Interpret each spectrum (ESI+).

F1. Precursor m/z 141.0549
55.0175:56[C3H3O+ loss of C4H6O2] 55.0535:20[C4H7+ loss of C3H2O3] 60.9577:6 67.0535:10[C5H7+ loss of C2H2O3] 73.0283:4 83.0484:42[C5H7O+ loss of C2H2O2] 95.0468:7 97.9686:11 98.9848:10 110.9733:5 112.9517:3 113.0589:100[C6H9O2+ loss of CO] 122.9737:8 141.0552:20[precursor]
-> The ion is C7H9O3+. tR 76 s.

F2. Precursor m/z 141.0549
43.0165:9 45.0321:20 55.0173:100[C3H3O+ loss of C4H6O2] 55.0531:56[C4H7+ loss of C3H2O3] 56.9644:8 57.0323:19[C3H5O+ loss of C4H4O2] 65.0370:17 67.0165:8 67.0531:92[C5H7+ loss of C2H2O3] 71.0472:7 73.0280:18[C3H5O2+ loss of C4H4O] 83.0485:72[C5H7O+ loss of C2H2O2] 98.9838:10
-> The ion is C7H9O3+. tR 76 s.

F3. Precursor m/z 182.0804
53.0381:7[C4H5+ loss of C5H7NO3] 56.9412:10 60.9859:11 65.0380:48[C5H5+ loss of C4H7NO3] 77.0381:74[C6H5+ loss of C3H7NO3] 78.9649:10 79.0534:10[C6H7+ loss of C3H5NO3] 81.9679:3 91.0531:100[C7H7+ loss of C2H5NO3] 91.1211:3 95.0492:46[C6H7O+ loss of C3H5NO2] 107.0479:24[C7H7O+ loss of C2H5NO2] 119.0484:10[C8H7O+ loss of CH5NO2] 122.9490:11
-> The ion is C9H12NO3+. tR 76 s.

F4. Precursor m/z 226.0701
72.0795:5[C4H10N+ loss of C4H3NaO5] 112.9873:5[C4HO4+ loss of C4H12NNaO] 122.0574:100[C5H9NNaO+ loss of C3H4O4] 136.0369:6[C5H7NNaO2+ loss of C3H6O3] 137.0233:5[C7H5O3+ loss of CH8NNaO2] 138.0269:2 164.0681:73[C7H11NNaO2+ loss of CH2O3] 208.0572:25[C8H11NNaO4+ loss of H2O] 208.1054:3 208.9863:7 209.1011:3 226.0705:6
-> The ion is C8H13NNaO5+. Another ion of the same compound would help confirm this. tR 77 s.

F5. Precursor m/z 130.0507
41.0382:100[C3H5+ loss of C2H3NO3] 44.0494:62[C2H6N+ loss of C3H2O3] 55.0172:6[C3H3O+ loss of C2H5NO2] 56.0496:81[C3H6N+ loss of C2H2O3] 56.9645:78 57.0715:11 102.0423:61 102.0828:3
-> Ion C5H8NO3+, likely [M+H]+ of C5H7NO3; structure open. tR 79 s.
Possible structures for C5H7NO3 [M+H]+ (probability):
Pyroglutamic acid, O=C1CCC(C(=O)O)N1 0.49
none of these 0.51

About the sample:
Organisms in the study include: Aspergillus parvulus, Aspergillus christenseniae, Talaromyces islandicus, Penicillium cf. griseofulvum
Mass spectrometer: 6545 Q-TOF LC/MS
Study: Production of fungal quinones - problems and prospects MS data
